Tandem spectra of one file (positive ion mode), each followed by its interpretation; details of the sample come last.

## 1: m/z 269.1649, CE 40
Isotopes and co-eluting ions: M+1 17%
strong (>30%): 269.165 [C17H21N2O+ precursor] 148.076 [C9H10NO+ (piece *C(=O)c1ccc(N(C)C)cc1)]
weak (<5%): 198.103 130.159 120.081 [C8H10N+ (piece *c1ccc(N(C)C)cc1)] 79.055 [C6H7+]
Call: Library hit: Michler`s ketone; C17H20N2O; [M+H]+; CN(C)c1ccc(C(=O)c2ccc(N(C)C)cc2)cc1. Class: Benzenoids > Benzene and substituted derivatives. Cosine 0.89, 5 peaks. Retention time: 45 s.

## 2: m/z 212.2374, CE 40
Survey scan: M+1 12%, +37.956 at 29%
strong (>30%): 212.237 [C14H30N+ precursor] 72.082 [C4H10N+]
medium (5-30%): 71.086 [C5H11+] 58.066 [C3H8N+] 57.071 [C4H9+]
weak (<5%): 154.123 100.113 [C6H14N+] 86.097 [C5H12N+] 85.102 [C6H13+] 85.089 84.081 [C5H10N+] 83.086 70.066 69.071 [C5H9+] 55.055 [C4H7+]
Call: Ion formula C14H30N+; adduct and structure open. Likely class: Organonitrogen compounds. May be an in-source fragment. Retention time: 46 s.

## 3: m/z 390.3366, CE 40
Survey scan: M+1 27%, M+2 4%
strong (>30%): 390.337 [C25H44NO2+ precursor] 91.055 [C7H7+]
medium (5-30%): 298.274 282.279 133.065 [C9H9O+] 119.086 [C9H11+] 58.066 [C3H8N+]
weak (<5%): 237.222 136.112 117.070 105.070 97.065 95.086 93.071 81.071 [C6H9+] 71.050 69.071 67.055 65.039 60.082 57.071
Call: Likely formula C25H44NO2 ([M]+, ion C25H44NO2+). Likely class: Benzene and substituted derivatives. Retention time: 41 s.
Chance of each structure for C25H44NO2 [M]+: C[N+](C)(CCCCCCCCCCCCCCCC(=O)O)Cc1ccccc1 (in silico) (20%); COC(=O)CCCCCCCCCCCCCC[N+](C)(C)Cc1ccccc1 (in silico) (3%); something else (77%)

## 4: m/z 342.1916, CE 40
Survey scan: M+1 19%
strong (>30%): 281.175 165.091 [C10H13O2+] 123.081 [C8H11O+] 100.076 [C5H10NO+] 85.029 [C4H5O2+] 57.071 [C4H9+]
medium (5-30%): 342.195 [C17H28NO6+ precursor] 283.191 [C16H27O4+ (loss of CHNO2)] 257.104 [C12H17O6+ (loss of C5H11N)] 239.083 225.112 221.154 [C14H21O2+] 221.072 207.174 195.101 183.102 [C10H15O3+] 153.091 [C9H13O2+] 149.096 [C10H13O+] 142.160 [C9H20N+] 137.097 [C9H13O+] 135.081 119.086 [C9H11+] 109.102 [C8H13+] 107.086 [C8H11+] 102.092 [C5H12NO+] 97.102 [C7H13+] 95.086 [C7H11+] 93.070 [C7H9+] 91.055 [C7H7+] 81.071 [C6H9+] 69.071 [C5H9+] 67.055 [C5H7+] 60.082 [C3H10N+] 58.066 [C3H8N+] 55.055 [C4H7+]
weak (<5%): 177.091
Call: [M+H]+ of CAR 10:3;O2, C17H27NO6 (rule-based lipid annotation). The places of the oxygens and of any double bond are not determined. Retention time: 40 s.

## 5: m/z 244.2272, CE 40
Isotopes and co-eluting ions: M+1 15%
strong (>30%): 244.227 [C14H30NO2+ precursor] 100.076 [C5H10NO+]
medium (5-30%): 226.217 [C14H28NO+ (loss of H2O)]
weak (<5%): 104.071 57.071 56.050
Call: Ion formula C14H30NO2+; adduct and structure open. Retention time: 42 s.

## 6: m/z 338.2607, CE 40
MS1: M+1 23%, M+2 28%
strong (>30%): 338.261 [C21H37ClN+ precursor] 302.284 [C21H36N+ (loss of HCl)] 91.055 [C7H7+]
medium (5-30%): 210.222 [C14H28N+] 58.066 [C3H8N+]
weak (<5%): 246.199 69.071
Call: Ion formula C21H37ClN+; adduct and structure open. Likely class: Benzene and substituted derivatives. Retention time: 44 s.

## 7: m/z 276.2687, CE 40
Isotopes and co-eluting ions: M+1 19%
strong (>30%): 276.269 [C19H34N+ precursor] 136.112 [C9H14N+] 91.055 [C7H7+]
medium (5-30%): 184.206 [C12H26N+ (loss of C7H8)] 119.086 [C9H11+] 72.082 [C4H10N+] 57.071 [C4H9+]
weak (<5%): 85.102 71.086 58.066
Call: Ion formula C19H34N+; adduct and structure open. Likely class: Benzene and substituted derivatives. Retention time: 40 s.

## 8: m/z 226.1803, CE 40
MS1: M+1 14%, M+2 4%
strong (>30%): 226.180 [C13H24NO2+ precursor] 180.175 [C12H22N+ (loss of CH2O2)] 95.086 [C7H11+] 83.086 [C6H11+] 81.071 [C6H9+] 55.055 [C4H7+]
medium (5-30%): 208.170 198.186 181.159 [C12H21O+ (loss of CH3NO)] 173.133 163.148 [C12H19+ (loss of CH5NO2)] 138.128 [C9H16N+ (loss of C4H8O2)] 135.117 [C10H15+ (loss of C3H9NO2)] 124.112 [C8H14N+] 121.102 [C9H13+] 114.092 [C6H12NO+] 111.081 [C7H11O+] 110.097 [C7H12N+] 109.102 [C8H13+] 107.086 [C8H11+] 100.076 [C5H10NO+] 97.102 [C7H13+] 97.065 [C6H9O+] 93.070 [C7H9+] 91.055 86.061 79.055 [C6H7+] 71.086 [C5H11+] 69.071 [C5H9+] 67.055 [C5H7+] 58.066 57.071 [C4H9+] 55.019 [C3H3O+]
weak (<5%): 131.085 84.081 [C5H10N+] 72.081 [C4H10N+]
Call: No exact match. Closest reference: FA 13:1;O2 ([M+H-H2O]+ 227.1642), shifted by -0.9840 (+HN -O). (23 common, 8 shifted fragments) That gives C13H24NO2+. Probably O replaced by NH (such as acid to amide); the site is not known. The formula is firmer than the structure. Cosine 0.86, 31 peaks. Retention time: 39 s.

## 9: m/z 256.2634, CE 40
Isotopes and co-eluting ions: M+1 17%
strong (>30%): 256.263 [C16H34NO+ precursor]
medium (5-30%): 88.076 [C4H10NO+] 70.066 [C4H8N+] 57.071 [C4H9+]
weak (<5%): 102.092 [C5H12NO+] 85.102 [C6H13+] 71.086 [C5H11+] 60.082 [C3H10N+]
Call: Ion formula C16H34NO+; adduct and structure open. Likely class: Organonitrogen compounds. May be an in-source fragment. Retention time: 51 s.

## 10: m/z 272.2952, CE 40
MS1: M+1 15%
strong (>30%): 272.295 [C17H38NO+ precursor] 104.108 [C5H14NO+] 86.097 [C5H12N+]
medium (5-30%): 71.086 [C5H11+] 71.074 58.066 [C3H8N+] 57.071 [C4H9+]
weak (<5%): 254.211 100.076 85.102 84.082
Call: Likely formula C17H38NO ([M]+, ion C17H38NO+). Retention time: 42 s.
Chance of each structure for C17H38NO [M]+: dodecyl-(2-hydroxypropyl)-dimethylazanium, CCCCCCCCCCCC[N+](C)(C)CC(C)O (45%); something else (55%)

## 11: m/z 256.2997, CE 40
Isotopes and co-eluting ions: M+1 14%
strong (>30%): 256.300 [C17H38N+ precursor] 60.082 [C3H10N+]
medium (5-30%): 211.206 71.086 [C5H11+] 58.066 [C3H8N+] 57.071 [C4H9+]
weak (<5%): 215.025 195.150 175.135 162.913 154.934 102.092 99.092 95.086 88.077 85.102 [C6H13+] 85.077 84.081 71.050 69.071 [C5H9+] 56.050 55.055
Call: Trimethyltetradecylammonium, CCCCCCCCCCCCCC[N+](C)(C)C or a close isomer (C17H38N, [M]+). Likely class: Organonitrogen compounds. Retention time: 48 s.
Chance of each structure for C17H38N [M]+: Trimethyltetradecylammonium, CCCCCCCCCCCCCC[N+](C)(C)C (91%); something else (9%)

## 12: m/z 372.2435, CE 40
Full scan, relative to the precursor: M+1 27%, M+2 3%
strong (>30%): 372.243 [C25H30N3+ precursor] 356.212 [C24H26N3+ (loss of CH4)]
weak (<5%): 360.183 357.219 340.181 328.193 327.185 251.155 [C17H19N2+] 236.130
Call: C25H30N3, seen as [M]+. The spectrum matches Gentian violet cation, CN(C)c1ccc(C(=C2C=CC(=[N+](C)C)C=C2)c2ccc(N(C)C)cc2)cc1 (MSI level 2). Belongs to Benzene and substituted derivatives. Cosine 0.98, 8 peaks. Retention time: 40 s.

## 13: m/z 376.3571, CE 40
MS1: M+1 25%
strong (>30%): 376.358 [C25H46NO+ precursor] 91.055 [C7H7+] 58.066 [C3H8N+]
medium (5-30%): 284.295 119.086 [C9H11+] 57.071 [C4H9+]
weak (<5%): 302.185 209.128 92.058 65.040
Call: Likely formula C25H46NO ([M]+, ion C25H46NO+). Likely class: Benzene and substituted derivatives. Retention time: 42 s.
Chance of each structure for C25H46NO [M]+: C[N+](C)(CCCCCCCCCCCCCCCCO)Cc1ccccc1 (in silico) (18%); something else (82%)

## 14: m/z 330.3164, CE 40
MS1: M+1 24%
strong (>30%): 330.315 [C23H40N+ precursor] 91.055 [C7H7+]
medium (5-30%): 238.253 136.112 [C9H14N+] 58.066 [C3H8N+]
weak (<5%): 84.081 83.086 69.071 [C5H9+] 55.055
Call: Ion formula C23H40N+; adduct and structure open. Retention time: 53 s.

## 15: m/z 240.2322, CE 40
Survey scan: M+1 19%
strong (>30%): 240.232 [C15H30NO+ precursor]
medium (5-30%): 95.086 [C7H11+] 71.086 [C5H11+] 58.066 [C3H8N+] 57.071 [C4H9+]
weak (<5%): 208.145 183.174 170.190 [C11H24N+ (loss of C4H6O)] 166.134 166.087 165.164 [C12H21+ (loss of C3H9NO)] 142.159 [C9H20N+ (loss of C6H10O)] 130.159 [C8H20N+] 123.117 [C9H15+] 122.060 111.044 110.060 109.102 [C8H13+] 109.076 108.082 [C7H10N+] 99.081 [C6H11O+] 97.102 [C7H13+] 96.081 [C6H10N+] 85.102 [C6H13+] 85.077 84.081 [C5H10N+] 83.086 [C6H11+] 82.066 [C5H8N+] 81.071 [C6H9+] 72.082 [C4H10N+] 71.050 [C4H7O+] 70.066 [C4H8N+] 69.071 [C5H9+] 68.934 67.055 [C5H7+] 55.055 [C4H7+]
Call: Ion formula C15H30NO+; adduct and structure open. Retention time: 46 s.

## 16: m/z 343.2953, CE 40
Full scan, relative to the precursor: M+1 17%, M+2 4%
strong (>30%): 240.232
medium (5-30%): 57.071 [C4H9+]
weak (<5%): 109.102 [C8H13+] 95.086 [C7H11+] 85.102 [C6H13+] 71.086 [C5H11+]
Call: [M+H]+ of Lauramidopropyl betaine (C19H38N2O3); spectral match. CCCCCCCCCCCC(=O)NCCC[N+](C)(C)CC(=O)[O-] The spectrum does not place double bonds or branches. Compound class: Organic acids and derivatives > Carboxylic acids and derivatives. Retention time: 45 s.

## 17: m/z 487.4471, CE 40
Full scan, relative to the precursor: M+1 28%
strong (>30%): 244.227 [C14H30NO2+] 100.076 [C5H10NO+]
weak (<5%): 226.217 [C14H28NO+]
Call: Ion formula probably C28H59N2O4+. Retention time: 44 s.

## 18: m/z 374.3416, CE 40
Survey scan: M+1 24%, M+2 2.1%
strong (>30%): 374.342 [C25H44NO+ precursor] 91.055 [C7H7+] 58.066 [C3H8N+]
medium (5-30%): 282.279 119.086 [C9H11+]
weak (<5%): 358.219 65.039
Call: Likely formula C25H44NO ([M]+, ion C25H44NO+). Likely class: Benzene and substituted derivatives. Retention time: 42 s.
Chance of each structure for C25H44NO [M]+: benzyl-hexadecanoyl-dimethylazanium, CCCCCCCCCCCCCCCC(=O)[N+](C)(C)Cc1ccccc1 (16%); CC(=O)CCCCCCCCCCCCCC[N+](C)(C)Cc1ccccc1 (in silico) (14%); something else (70%)

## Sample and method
Organism or sample type: Mus musculus
Acquired on: Thermo Q Exactive Plus Orbitrap
Study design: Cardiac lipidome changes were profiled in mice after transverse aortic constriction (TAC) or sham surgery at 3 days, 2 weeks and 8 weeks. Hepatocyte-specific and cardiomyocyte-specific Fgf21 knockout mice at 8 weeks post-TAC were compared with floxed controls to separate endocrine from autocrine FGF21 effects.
Treatment: sham surgery (control)
Material: heart
Time: 8 weeks post-surgery
Method: positive ion mode, reversed phase C18
Genotype: Fgf21 floxed control (wild type)
Dataset: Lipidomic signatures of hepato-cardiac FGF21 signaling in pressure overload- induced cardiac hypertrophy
